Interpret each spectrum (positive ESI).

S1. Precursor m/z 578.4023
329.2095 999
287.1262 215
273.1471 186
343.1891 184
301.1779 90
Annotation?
Unassigned. RT 11.3 min.

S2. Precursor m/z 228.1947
95.0851 999 = C7H11+
175.1473 745 = C13H19+ (loss of 2 H2O + NH3)
109.1006 646 = C8H13+
81.0696 413 = C6H9+
83.0853 370 = C6H11+
193.1577 299 = C13H21O+ (loss of H2O + NH3)
97.1007 279 = C7H13+
133.1005 222 = C10H13+ (loss of C3H13NO2)
119.0850 181 = C9H11+
228.1947 136 = precursor
147.1161 132 = C11H15+ (loss of C2H11NO2)
93.0695 123 = C7H9+
151.1474 117 = C11H19+ (loss of C2H7NO2)
111.0799 111 = C7H11O+
211.1682 92 = C13H23O2+ (loss of NH3)
137.0955 90
97.0643 88 = C6H9O+
107.0850 79 = C8H11+
123.1162 78 = C9H15+
149.1319 77 = C11H17+ (loss of C2H9NO2)
135.1160 70 = C10H15+ (loss of C3H11NO2)
105.0694 69 = C8H9+
85.0645 59 = C5H9O+
91.0537 58 = C7H7+
121.1006 55 = C9H13+
123.0798 47 = C8H11O+
79.0540 43 = C6H7+
111.1163 42 = C8H15+
99.0799 41 = C6H11O+
129.0903 35
151.1111 30
Annotation?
The ion is C13H26NO2+. RT 11.9 min.

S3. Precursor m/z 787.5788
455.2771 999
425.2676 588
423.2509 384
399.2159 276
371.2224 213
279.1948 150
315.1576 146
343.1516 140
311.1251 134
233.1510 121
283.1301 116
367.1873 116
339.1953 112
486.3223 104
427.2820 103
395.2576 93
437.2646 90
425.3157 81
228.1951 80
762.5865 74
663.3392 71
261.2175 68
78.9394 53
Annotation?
No confident match or formula. RT 11.9 min.

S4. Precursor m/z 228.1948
175.1474 999 = C13H19+ (loss of 2 H2O + NH3)
95.0851 988 = C7H11+
109.1007 807 = C8H13+
81.0697 442 = C6H9+
83.0853 429 = C6H11+
193.1577 379 = C13H21O+ (loss of H2O + NH3)
97.1007 352 = C7H13+
163.9641 351
119.0849 241 = C9H11+
228.1948 223 = precursor
133.1003 199 = C10H13+ (loss of C3H13NO2)
151.1475 161 = C11H19+ (loss of C2H7NO2)
116.9510 158
118.9668 131
147.1163 131 = C11H15+ (loss of C2H11NO2)
137.0956 130
111.0798 130 = C7H11O+
211.1680 122 = C13H23O2+ (loss of NH3)
117.9588 122
93.0696 120 = C7H9+
134.9613 112
85.0644 96 = C5H9O+
123.1164 93 = C9H15+
149.1323 92 = C11H17+ (loss of C2H9NO2)
105.0697 87 = C8H9+
97.0642 58 = C6H9O+
91.0537 54 = C7H7+
129.0909 52 = C7H13O2+ (loss of C6H13N)
121.1001 51 = C9H13+
135.1162 50 = C10H15+ (loss of C3H11NO2)
141.0903 49 = C8H13O2+ (loss of C5H13N)
119.9747 48
142.9909 42
181.9752 38
186.9798 31
127.0493 31
What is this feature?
The ion is C13H26NO2+. Likely class: Fatty Acyls. RT 11.4 min.

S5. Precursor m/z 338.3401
338.3401 999 = precursor
83.0853 619 = C6H11+
97.1006 537 = C7H13+
321.3129 409 = C22H41O+ (loss of NH3)
135.1162 369 = C10H15+
81.0697 354 = C6H9+
121.1005 317 = C9H13+
95.0852 290 = C7H11+
149.1316 249 = C11H17+
111.1164 246 = C8H15+
109.1008 232 = C8H13+
303.3032 139 = C22H39+ (loss of H2O + NH3)
114.0909 133 = C6H12NO+
100.0751 130 = C5H10NO+
107.0850 116 = C8H11+
163.1480 111 = C12H19+
125.1318 109 = C9H17+
111.0802 103 = C7H11O+
125.0955 100 = C8H13O+
93.0697 98 = C7H9+
123.1162 97 = C9H15+
128.1064 74 = C7H14NO+
97.0644 73 = C6H9O+
177.1629 69 = C13H21+
318.2898 69
134.9444 67
94.0573 67
85.1012 63 = C6H13+
Identity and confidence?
The ion is C22H44NO+. May be an in-source fragment. RT 12.5 min.

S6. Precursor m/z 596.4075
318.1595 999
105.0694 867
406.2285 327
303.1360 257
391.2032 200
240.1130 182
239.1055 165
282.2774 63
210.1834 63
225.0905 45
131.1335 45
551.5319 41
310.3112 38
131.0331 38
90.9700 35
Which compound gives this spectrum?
No annotation. RT 12.1 min.

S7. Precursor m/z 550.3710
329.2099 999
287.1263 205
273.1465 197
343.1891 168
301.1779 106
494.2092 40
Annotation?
Unknown. RT 11.3 min.

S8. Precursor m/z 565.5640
310.3083 999 = C20H40NO+
282.2776 973 = C18H36NO+
281.2938 297 = C18H37N2+
309.3246 287 = C20H41N2+
327.3355 235 = C20H43N2O+
299.3039 188 = C18H39N2O+
565.5641 129 = precursor
What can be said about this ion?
The ion is C36H73N2O2+. RT 11.4 min.

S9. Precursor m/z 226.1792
173.1317 999 = C13H17+ (loss of 2 H2O + NH3)
81.0697 898 = C6H9+
95.0851 803 = C7H11+
107.0850 570 = C8H11+
131.0849 491 = C10H11+ (loss of C3H13NO2)
226.1790 384 = precursor
93.0695 369 = C7H9+
163.1474 311 = C12H19+ (loss of CH5NO2)
191.1421 263 = C13H19O+ (loss of H2O + NH3)
149.1319 252 = C11H17+ (loss of C2H7NO2)
209.1526 238 = C13H21O2+ (loss of NH3)
79.0541 224 = C6H7+
121.1006 222 = C9H13+
147.1161 181 = C11H15+ (loss of C2H9NO2)
83.0853 169 = C6H11+
91.0538 141 = C7H7+
109.1007 128 = C8H13+
161.9688 123
97.0644 119 = C6H9O+
180.1737 110 = C12H22N+ (loss of CH2O2)
111.0799 101 = C7H11O+
145.1005 100 = C11H13+ (loss of C2H11NO2)
105.0695 99 = C8H9+
117.0693 96 = C9H9+
114.9557 89
135.1162 69 = C10H15+ (loss of C3H9NO2)
109.0643 65
208.1685 64 = C13H22NO+ (loss of H2O)
97.1008 58 = C7H13+
83.0489 58 = C5H7O+
116.9714 54
119.0849 53 = C9H11+
133.1005 52
125.0954 49 = C8H13O+
135.0798 47
85.0645 47 = C5H9O+
Identity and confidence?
Level 3: related to the [M+H-H2O]+ ion of Brassylic acid, O=C(O)CCCCCCCCCCCC(=O)O, with +HN -O (-0.9840 Da). Ion formula C13H24NO2+. Probably O replaced by NH (such as acid to amide); the site is not known. The link is tentative. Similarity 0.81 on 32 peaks. RT 11.3 min.

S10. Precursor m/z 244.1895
163.1474 999 = C12H19+ (loss of CH7NO3)
181.1579 779 = C12H21O+ (loss of CH5NO2)
81.0697 583 = C6H9+
83.0853 581 = C6H11+
97.1008 556 = C7H13+
121.1006 377 = C9H13+
95.0851 340 = C7H11+
107.0850 327 = C8H11+
93.0695 184 = C7H9+
244.1896 173 = precursor
226.1792 158 = C13H24NO2+ (loss of H2O)
111.0800 142 = C7H11O+
97.0644 109 = C6H9O+
198.1843 107 = C12H24NO+ (loss of CH2O2)
227.1632 93 = C13H23O3+ (loss of NH3)
109.1007 91 = C8H13+
79.0540 85 = C6H7+
111.1162 83 = C8H15+
85.0645 82 = C5H9O+
135.1160 78 = C10H15+
209.1526 73 = C13H21O2+ (loss of H2O + NH3)
125.0955 72 = C8H13O+
99.0800 65 = C6H11O+
173.1317 63 = C13H17+ (loss of H9NO3)
133.1006 60 = C10H13+
180.1739 59 = C12H22N+ (loss of CH2O2 + H2O)
131.0853 57 = C10H11+
123.1163 51 = C9H15+
139.1109 51 = C9H15O+
91.0536 42 = C7H7+
114.0907 41 = C6H12NO+
149.1321 34
100.0751 31
What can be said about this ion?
The ion is C13H26NO3+. RT 11.4 min.

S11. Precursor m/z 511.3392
425.2663 999 = C27H37O4+ (loss of C5H10O)
455.2776 290 = C28H39O5+ (loss of C4H8)
399.2158 277 = C24H31O5+
395.2570 92 = C26H35O3+
343.1522 76 = C20H23O5+
327.1939 75 = C21H27O3+
437.0331 60
91.9930 56
211.1107 54 = C15H15O+
505.2668 53
201.2035 52
93.0298 52
99.9754 45
110.9650 45
170.8289 44
125.0842 42
Which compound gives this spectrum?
The ion is C32H47O5+. RT 11.6 min.

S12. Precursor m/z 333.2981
89.0592 999
151.0953 495 = C6H15O4+
85.1008 173 = C6H13+
175.0569 131
Identity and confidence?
Ion C19H41O4+, likely [M+H]+ of C19H40O4; structure open. Likely class: Organooxygen compounds. RT 11.1 min.
Ranked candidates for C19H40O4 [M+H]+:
48% 2-[2-(2-tridecoxyethoxy)ethoxy]ethanol, CCCCCCCCCCCCCOCCOCCOCCO
6% 2-[2-[2-(2-pentyloctoxy)ethoxy]ethoxy]ethanol, CCCCCCC(CCCCC)COCCOCCOCCO
4% 2-[2-(2-tridecan-5-yloxyethoxy)ethoxy]ethanol, CCCCCCCCC(CCCC)OCCOCCOCCO
4% 2-[2-(2-tridecan-6-yloxyethoxy)ethoxy]ethanol, CCCCCCCC(CCCCC)OCCOCCOCCO
38% none of these

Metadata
Source given for the study: environmental samples
Acquired on: Q Exactive
Preparation in this study: Soil water solid phase extraction (PPL), eluted with methanol; reverse phase C18 LC-MS/MS, Q Exactive, positive electrospray.
Material: soil dissolved organic matter
Setting: Amazon rain-forest soil
Method: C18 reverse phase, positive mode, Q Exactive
Extract: solid phase extraction (PPL), methanol
Title: Soil DOM
Repository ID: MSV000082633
